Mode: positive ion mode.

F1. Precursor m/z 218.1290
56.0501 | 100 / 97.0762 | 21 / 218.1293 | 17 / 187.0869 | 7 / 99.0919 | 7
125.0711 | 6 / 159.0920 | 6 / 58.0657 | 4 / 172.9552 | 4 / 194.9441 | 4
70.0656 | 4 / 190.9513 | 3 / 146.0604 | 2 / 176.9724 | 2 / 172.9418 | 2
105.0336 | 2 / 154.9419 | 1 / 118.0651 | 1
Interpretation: Tentative: Noramidopyrine (C12H15N3O, [M+H]+), CNc1c(C)n(C)n(-c2ccccc2)c1=O, or a close isomer. Class: Organoheterocyclic compounds / Azoles. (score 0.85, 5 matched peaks). Eluted at 8.2 min.
Peak assignments: 56.0501 C3H6N+; 58.0657 C3H8N+; 70.0656 C4H8N+; 97.0762 C5H9N2+; 159.0920 C10H11N2+ loss of C2H5NO; 218.1293 C12H16N3O+ precursor

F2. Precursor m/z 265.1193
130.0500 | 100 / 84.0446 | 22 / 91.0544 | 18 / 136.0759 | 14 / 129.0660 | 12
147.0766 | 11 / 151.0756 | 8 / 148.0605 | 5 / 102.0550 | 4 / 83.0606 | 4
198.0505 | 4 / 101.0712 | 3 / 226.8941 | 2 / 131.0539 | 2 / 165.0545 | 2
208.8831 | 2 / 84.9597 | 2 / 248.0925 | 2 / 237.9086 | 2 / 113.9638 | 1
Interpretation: [M+H]+, C13H16N2O4, c1cccc(CC(=O)NC(CCC(N)=O)C(=O)O)c1, Phenylacetylglutamine [level 2]. Belongs to Organic acids and derivatives / Carboxylic acids and derivatives. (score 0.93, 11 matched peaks). Eluted at 7.9 min.
Peak assignments: 83.0606 C4H7N2+; 84.0446 C4H6NO+; 91.0544 C7H7+ benzyl/tropylium; 101.0712 C4H9N2O+; 102.0550 C4H8NO2+; 129.0660 C5H9N2O2+; 130.0500 C5H8NO3+; 136.0759 C8H10NO+; 147.0766 C5H11N2O3+; 248.0925 C13H14NO4+ loss of NH3

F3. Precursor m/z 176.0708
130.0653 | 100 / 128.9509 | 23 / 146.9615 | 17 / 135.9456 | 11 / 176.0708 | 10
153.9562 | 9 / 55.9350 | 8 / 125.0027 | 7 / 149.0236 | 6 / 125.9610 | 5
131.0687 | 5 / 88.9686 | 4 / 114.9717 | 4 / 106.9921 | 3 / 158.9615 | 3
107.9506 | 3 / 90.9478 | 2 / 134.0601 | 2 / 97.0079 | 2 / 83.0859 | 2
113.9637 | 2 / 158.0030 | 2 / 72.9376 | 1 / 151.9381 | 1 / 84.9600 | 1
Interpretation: Best structure, with high confidence: Indole-3-acetic acid, O=C(O)Cc1c[nH]c2ccccc12 (C10H9NO2, [M+H]+). Class: Indoles and derivatives. Eluted at 8.2 min.
Peak assignments: 130.0653 C9H8N+ indolylmethyl (quinolinium); 176.0708 C10H10NO2+ precursor
Possible structures for C10H9NO2 [M+H]+ (probability): 0.90 Indole-3-acetic acid, O=C(O)Cc1c[nH]c2ccccc12; 0.10 none of these

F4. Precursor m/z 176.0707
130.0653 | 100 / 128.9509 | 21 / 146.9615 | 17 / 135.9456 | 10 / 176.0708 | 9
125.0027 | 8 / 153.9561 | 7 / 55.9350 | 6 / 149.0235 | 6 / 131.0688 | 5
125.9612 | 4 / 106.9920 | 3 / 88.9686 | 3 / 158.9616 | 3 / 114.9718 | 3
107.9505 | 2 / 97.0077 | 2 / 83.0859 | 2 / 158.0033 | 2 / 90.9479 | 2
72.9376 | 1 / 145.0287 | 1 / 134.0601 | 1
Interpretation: Best structure, with high confidence: Indole-3-acetic acid, O=C(O)Cc1c[nH]c2ccccc12 (C10H9NO2, [M+H]+). Class: Indoles and derivatives. Eluted at 8.3 min.
Peak assignments: 130.0653 C9H8N+ indolylmethyl (quinolinium); 176.0708 C10H10NO2+ precursor
Possible structures for C10H9NO2 [M+H]+ (probability): 0.90 Indole-3-acetic acid, O=C(O)Cc1c[nH]c2ccccc12; 0.10 none of these

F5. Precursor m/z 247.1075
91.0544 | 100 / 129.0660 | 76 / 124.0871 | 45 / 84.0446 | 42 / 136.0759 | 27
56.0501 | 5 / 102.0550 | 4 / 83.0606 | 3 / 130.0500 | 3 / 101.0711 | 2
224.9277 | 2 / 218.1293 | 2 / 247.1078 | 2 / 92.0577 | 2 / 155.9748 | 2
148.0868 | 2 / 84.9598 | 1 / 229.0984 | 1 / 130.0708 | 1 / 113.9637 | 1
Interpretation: C13H14N2O3, seen as [M+H]+. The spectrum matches Antineoplaston A10, c1(CC(=O)NC2CCC(=O)NC2=O)ccccc1 (MSI level 2). Stereochemistry is not determined. Compound class: Carboxylic acids and derivatives. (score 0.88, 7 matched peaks). Eluted at 7.8 min.
Peak assignments: 56.0501 C3H6N+; 83.0606 C4H7N2+; 84.0446 C4H6NO+; 91.0544 C7H7+ benzyl/tropylium; 101.0711 C4H9N2O+; 129.0660 C5H9N2O2+; 136.0759 C8H10NO+; 229.0984 C13H13N2O2+ loss of H2O; 247.1078 C13H15N2O3+ precursor

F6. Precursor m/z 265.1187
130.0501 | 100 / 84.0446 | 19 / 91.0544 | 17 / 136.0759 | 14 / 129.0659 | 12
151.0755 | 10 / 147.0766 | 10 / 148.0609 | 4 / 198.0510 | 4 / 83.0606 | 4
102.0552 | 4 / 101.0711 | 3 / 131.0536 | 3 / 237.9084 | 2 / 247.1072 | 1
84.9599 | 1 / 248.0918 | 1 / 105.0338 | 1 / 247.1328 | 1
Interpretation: Neutral formula C13H16N2O4 ([M+H]+); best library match Phenylacetylglutamine, SMILES NC(=O)CCC(NC(=O)Cc1ccccc1)C(=O)O. Compound class: Carboxylic acids and derivatives. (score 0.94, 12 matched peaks). Eluted at 8.3 min.
Peak assignments: 83.0606 C4H7N2+; 84.0446 C4H6NO+; 91.0544 C7H7+ benzyl/tropylium; 101.0711 C4H9N2O+; 102.0552 C4H8NO2+; 129.0659 C5H9N2O2+; 130.0501 C5H8NO3+; 136.0759 C8H10NO+; 147.0766 C5H11N2O3+; 247.1072 C13H15N2O3+ loss of H2O; 248.0918 C13H14NO4+ loss of NH3

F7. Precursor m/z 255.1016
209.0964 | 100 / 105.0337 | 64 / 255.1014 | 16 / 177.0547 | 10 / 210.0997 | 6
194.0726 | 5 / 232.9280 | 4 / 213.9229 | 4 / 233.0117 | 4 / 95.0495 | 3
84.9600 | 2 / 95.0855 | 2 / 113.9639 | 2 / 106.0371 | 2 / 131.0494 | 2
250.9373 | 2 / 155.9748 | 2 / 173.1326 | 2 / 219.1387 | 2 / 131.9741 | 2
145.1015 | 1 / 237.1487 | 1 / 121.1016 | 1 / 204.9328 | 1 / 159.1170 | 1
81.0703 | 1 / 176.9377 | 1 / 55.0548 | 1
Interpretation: [M+H]+, C16H14O3, CC(C(=O)O)c1cccc(C(=O)c2ccccc2)c1, Ketoprofen [level 2] Stereochemistry is not determined. Compound class: Benzenoids / Benzene and substituted derivatives. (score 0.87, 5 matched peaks). Eluted at 8.0 min.
Peak assignments: 105.0337 C7H5O+ benzoyl; 131.0494 C9H7O+; 177.0547 C10H9O3+ loss of C6H6; 209.0964 C15H13O+ loss of CH2O2; 255.1014 C16H15O3+ precursor

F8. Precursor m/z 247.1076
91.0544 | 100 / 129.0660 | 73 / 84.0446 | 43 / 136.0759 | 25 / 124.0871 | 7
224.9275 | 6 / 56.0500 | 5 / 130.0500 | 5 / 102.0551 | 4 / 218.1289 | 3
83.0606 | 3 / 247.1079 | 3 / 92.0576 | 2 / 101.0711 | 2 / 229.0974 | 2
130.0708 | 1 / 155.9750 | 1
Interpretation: Level 2: Antineoplaston A10 | C13H14N2O3 | [M+H]+ | O=C1CCC(NC(=O)Cc2ccccc2)C(=O)N1. Compound class: Carboxylic acids and derivatives. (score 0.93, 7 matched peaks). Eluted at 8.0 min.
Peak assignments: 56.0500 C3H6N+; 83.0606 C4H7N2+; 84.0446 C4H6NO+; 91.0544 C7H7+ benzyl/tropylium; 101.0711 C4H9N2O+; 129.0660 C5H9N2O2+; 136.0759 C8H10NO+; 229.0974 C13H13N2O2+ loss of H2O; 247.1079 C13H15N2O3+ precursor

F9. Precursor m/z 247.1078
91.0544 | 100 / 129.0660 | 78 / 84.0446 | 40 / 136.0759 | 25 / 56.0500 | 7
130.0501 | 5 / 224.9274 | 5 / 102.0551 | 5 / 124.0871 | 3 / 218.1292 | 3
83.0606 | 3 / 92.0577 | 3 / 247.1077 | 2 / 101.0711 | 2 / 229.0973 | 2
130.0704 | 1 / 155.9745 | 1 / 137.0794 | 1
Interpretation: Antineoplaston A10, C13H14N2O3, [M+H]+, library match (level 2). SMILES O=C1CCC(NC(=O)Cc2ccccc2)C(=O)N1. Class: Organic acids and derivatives > Carboxylic acids and derivatives. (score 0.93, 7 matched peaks). Eluted at 8.1 min.
Peak assignments: 56.0500 C3H6N+; 83.0606 C4H7N2+; 84.0446 C4H6NO+; 91.0544 C7H7+ benzyl/tropylium; 101.0711 C4H9N2O+; 129.0660 C5H9N2O2+; 136.0759 C8H10NO+; 229.0973 C13H13N2O2+ loss of H2O; 247.1077 C13H15N2O3+ precursor

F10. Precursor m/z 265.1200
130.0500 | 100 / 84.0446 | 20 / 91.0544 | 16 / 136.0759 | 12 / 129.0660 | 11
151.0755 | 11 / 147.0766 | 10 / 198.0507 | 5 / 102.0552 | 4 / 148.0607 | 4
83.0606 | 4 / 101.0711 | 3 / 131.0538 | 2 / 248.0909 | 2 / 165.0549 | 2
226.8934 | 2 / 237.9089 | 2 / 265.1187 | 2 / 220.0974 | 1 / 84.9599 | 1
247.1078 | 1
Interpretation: [M+H]+ of Phenylacetylglutamine (C13H16N2O4); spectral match. NC(=O)CCC(NC(=O)Cc1ccccc1)C(=O)O. Compound class: Organic acids and derivatives > Carboxylic acids and derivatives. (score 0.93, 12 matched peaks). Eluted at 8.1 min.
Peak assignments: 83.0606 C4H7N2+; 84.0446 C4H6NO+; 91.0544 C7H7+ benzyl/tropylium; 101.0711 C4H9N2O+; 102.0552 C4H8NO2+; 129.0660 C5H9N2O2+; 130.0500 C5H8NO3+; 136.0759 C8H10NO+; 147.0766 C5H11N2O3+; 220.0974 C12H14NO3+ loss of CH3NO; 247.1078 C13H15N2O3+ loss of H2O; 248.0909 C13H14NO4+ loss of NH3; 265.1187 C13H17N2O4+ precursor

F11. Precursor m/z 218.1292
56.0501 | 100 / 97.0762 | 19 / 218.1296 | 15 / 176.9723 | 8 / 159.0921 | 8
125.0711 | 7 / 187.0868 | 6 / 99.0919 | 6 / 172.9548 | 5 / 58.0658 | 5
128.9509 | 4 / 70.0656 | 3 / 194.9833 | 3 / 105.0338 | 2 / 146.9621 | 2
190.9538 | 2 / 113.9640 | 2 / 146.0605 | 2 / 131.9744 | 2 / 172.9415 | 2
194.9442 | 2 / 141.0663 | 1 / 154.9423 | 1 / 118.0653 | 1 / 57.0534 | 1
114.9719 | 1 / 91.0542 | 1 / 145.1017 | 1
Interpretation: C12H15N3O, [M+H]+: Noramidopyrine or an isomer (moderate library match). CNc1c(C)n(C)n(-c2ccccc2)c1=O. Class: Organoheterocyclic compounds / Azoles. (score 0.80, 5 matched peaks). Eluted at 8.0 min.
Peak assignments: 56.0501 C3H6N+; 58.0658 C3H8N+; 70.0656 C4H8N+; 97.0762 C5H9N2+; 159.0921 C10H11N2+ loss of C2H5NO; 218.1296 C12H16N3O+ precursor

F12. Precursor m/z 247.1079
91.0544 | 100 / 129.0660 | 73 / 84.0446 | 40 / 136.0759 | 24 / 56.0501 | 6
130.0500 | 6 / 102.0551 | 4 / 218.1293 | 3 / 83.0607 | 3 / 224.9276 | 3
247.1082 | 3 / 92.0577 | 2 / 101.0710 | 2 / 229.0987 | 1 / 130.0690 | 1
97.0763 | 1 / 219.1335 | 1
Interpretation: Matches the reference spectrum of Antineoplaston A10. Formula C13H14N2O3, ion [M+H]+, structure c1ccc(CC(=O)NC2CCC(=O)NC2=O)cc1. Belongs to Carboxylic acids and derivatives. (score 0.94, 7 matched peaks). Eluted at 8.3 min.
Peak assignments: 56.0501 C3H6N+; 83.0607 C4H7N2+; 84.0446 C4H6NO+; 91.0544 C7H7+ benzyl/tropylium; 101.0710 C4H9N2O+; 129.0660 C5H9N2O2+; 136.0759 C8H10NO+; 247.1082 C13H15N2O3+ precursor

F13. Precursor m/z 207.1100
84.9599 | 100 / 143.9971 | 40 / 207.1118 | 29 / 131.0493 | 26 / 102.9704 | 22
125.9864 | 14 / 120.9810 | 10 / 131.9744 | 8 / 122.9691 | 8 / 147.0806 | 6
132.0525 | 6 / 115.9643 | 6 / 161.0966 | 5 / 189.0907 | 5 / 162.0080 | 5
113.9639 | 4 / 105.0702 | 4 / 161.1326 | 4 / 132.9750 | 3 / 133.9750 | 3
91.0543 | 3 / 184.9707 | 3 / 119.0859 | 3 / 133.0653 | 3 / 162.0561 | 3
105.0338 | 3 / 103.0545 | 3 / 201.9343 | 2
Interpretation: No annotation. Eluted at 8.1 min.

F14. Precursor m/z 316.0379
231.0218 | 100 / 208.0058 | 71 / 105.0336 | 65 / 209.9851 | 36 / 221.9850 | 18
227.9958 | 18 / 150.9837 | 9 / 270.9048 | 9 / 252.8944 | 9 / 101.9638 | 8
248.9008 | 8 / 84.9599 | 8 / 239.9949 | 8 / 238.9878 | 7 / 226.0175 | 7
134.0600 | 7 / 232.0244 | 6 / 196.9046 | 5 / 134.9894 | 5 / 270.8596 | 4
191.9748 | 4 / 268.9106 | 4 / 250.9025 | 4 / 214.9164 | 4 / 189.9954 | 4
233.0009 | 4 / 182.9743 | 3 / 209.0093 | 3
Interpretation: Not annotated. Eluted at 7.9 min.

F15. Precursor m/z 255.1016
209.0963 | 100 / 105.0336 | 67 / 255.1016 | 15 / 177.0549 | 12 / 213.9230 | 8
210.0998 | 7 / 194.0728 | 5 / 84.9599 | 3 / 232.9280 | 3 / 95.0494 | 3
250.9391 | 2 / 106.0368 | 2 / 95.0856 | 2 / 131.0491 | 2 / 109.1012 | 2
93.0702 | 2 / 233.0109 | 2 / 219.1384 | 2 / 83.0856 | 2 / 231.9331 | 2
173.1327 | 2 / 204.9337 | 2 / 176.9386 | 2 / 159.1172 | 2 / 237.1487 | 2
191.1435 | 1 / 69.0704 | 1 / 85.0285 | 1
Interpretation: Putatively Ketoprofen (C16H14O3, [M+H]+): c1(C(=O)c2cccc(C(C)C(=O)O)c2)ccccc1. Belongs to Benzene and substituted derivatives. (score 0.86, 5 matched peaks). Eluted at 8.3 min.
Peak assignments: 105.0336 C7H5O+ benzoyl; 131.0491 C9H7O+; 177.0549 C10H9O3+ loss of C6H6; 209.0963 C15H13O+ loss of CH2O2; 255.1016 C16H15O3+ precursor

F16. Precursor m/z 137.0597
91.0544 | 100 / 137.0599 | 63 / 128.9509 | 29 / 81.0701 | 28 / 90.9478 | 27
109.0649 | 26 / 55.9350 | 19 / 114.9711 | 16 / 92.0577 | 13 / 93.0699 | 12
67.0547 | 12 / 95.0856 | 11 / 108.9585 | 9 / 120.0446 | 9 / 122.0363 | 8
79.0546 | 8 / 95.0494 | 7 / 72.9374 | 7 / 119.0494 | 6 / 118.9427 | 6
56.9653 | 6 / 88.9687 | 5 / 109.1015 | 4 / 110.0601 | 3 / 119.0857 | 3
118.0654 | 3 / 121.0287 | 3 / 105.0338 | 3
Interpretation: Ion formula C8H9O2+; adduct and structure open. Possibly formed in the source. Eluted at 8.4 min.
Peak assignments: 67.0547 C5H7+ loss of C3H2O2; 79.0546 C6H7+ loss of C2H2O2; 81.0701 C6H9+ loss of C2O2; 91.0544 C7H7+ loss of CH2O2; 93.0699 C7H9+ loss of CO2; 95.0494 C6H7O+ loss of C2H2O; 109.0649 C7H9O+ loss of CO; 119.0494 C8H7O+ loss of H2O; 137.0599 C8H9O2+ precursor

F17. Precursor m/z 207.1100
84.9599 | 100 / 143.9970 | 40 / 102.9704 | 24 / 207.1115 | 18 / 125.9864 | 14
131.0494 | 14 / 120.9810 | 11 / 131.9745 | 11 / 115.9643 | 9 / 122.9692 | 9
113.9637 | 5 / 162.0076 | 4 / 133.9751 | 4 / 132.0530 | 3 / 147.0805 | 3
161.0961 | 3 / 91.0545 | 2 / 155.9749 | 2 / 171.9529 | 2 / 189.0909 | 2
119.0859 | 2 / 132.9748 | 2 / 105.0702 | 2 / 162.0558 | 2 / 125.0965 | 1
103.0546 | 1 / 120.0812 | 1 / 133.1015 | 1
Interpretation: Not annotated. Eluted at 8.0 min.

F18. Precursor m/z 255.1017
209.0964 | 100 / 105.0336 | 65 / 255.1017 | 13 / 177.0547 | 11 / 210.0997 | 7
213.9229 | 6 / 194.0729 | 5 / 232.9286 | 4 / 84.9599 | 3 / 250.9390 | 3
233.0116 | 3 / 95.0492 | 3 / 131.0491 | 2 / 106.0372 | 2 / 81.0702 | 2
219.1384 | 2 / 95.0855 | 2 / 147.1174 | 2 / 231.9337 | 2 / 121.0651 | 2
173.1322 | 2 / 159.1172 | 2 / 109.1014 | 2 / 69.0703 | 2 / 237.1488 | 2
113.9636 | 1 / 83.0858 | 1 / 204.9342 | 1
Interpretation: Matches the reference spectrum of Ketoprofen. Formula C16H14O3, ion [M+H]+, structure c1ccccc1C(=O)c1cccc(C(C)C(=O)O)c1. A positional isomer or stereoisomer could give the same spectrum. Class: Benzenoids > Benzene and substituted derivatives. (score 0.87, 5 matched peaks). Eluted at 8.2 min.
Peak assignments: 105.0336 C7H5O+ benzoyl; 131.0491 C9H7O+; 177.0547 C10H9O3+ loss of C6H6; 209.0964 C15H13O+ loss of CH2O2; 255.1017 C16H15O3+ precursor

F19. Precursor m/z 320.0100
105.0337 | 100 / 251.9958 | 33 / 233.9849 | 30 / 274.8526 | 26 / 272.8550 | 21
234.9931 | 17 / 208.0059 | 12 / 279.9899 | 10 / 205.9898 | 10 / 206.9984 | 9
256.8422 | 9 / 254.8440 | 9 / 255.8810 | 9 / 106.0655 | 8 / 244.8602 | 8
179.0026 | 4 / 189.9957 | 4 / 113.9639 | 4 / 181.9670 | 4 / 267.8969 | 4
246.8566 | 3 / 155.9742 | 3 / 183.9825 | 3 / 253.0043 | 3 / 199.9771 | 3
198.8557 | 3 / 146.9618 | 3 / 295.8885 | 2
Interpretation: Unassigned. Eluted at 8.0 min.

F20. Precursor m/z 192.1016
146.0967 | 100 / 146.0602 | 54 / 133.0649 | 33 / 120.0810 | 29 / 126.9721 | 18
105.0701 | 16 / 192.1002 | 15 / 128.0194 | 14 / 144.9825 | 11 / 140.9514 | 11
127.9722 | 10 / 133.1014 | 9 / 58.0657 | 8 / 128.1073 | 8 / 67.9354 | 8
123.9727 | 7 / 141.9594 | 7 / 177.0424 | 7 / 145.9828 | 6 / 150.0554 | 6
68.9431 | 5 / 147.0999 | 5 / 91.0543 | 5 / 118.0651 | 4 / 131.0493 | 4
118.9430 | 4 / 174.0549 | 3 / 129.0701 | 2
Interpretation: Ion formula C11H14NO2+; adduct and structure open. Eluted at 7.7 min.
Peak assignments: 58.0657 C3H8N+; 91.0543 C7H7+; 105.0701 C8H9+ loss of C3H5NO2; 118.0651 C8H8N+ loss of C3H6O2; 120.0810 C8H10N+ loss of C3H4O2; 131.0493 C9H7O+ loss of C2H7NO; 133.0649 C9H9O+ loss of C2H5NO; 133.1014 C10H13+ loss of CHNO2; 146.0602 C9H8NO+ loss of C2H6O; 146.0967 C10H12N+ loss of CH2O2; 150.0554 C8H8NO2+ loss of C3H6; 192.1002 C11H14NO2+ precursor

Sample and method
Species: Homo sapiens
Acquired on: Q Exactive
Preparation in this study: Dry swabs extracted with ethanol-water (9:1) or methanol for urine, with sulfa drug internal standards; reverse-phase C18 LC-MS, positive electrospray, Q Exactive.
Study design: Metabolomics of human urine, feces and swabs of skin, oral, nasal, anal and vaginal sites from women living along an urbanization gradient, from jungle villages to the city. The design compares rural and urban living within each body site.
Method: C18 positive ESI, Q Exactive
Extract: methanol
Clinical group: healthy
Material: urine
Title: Amerindians UrbanizationGradient
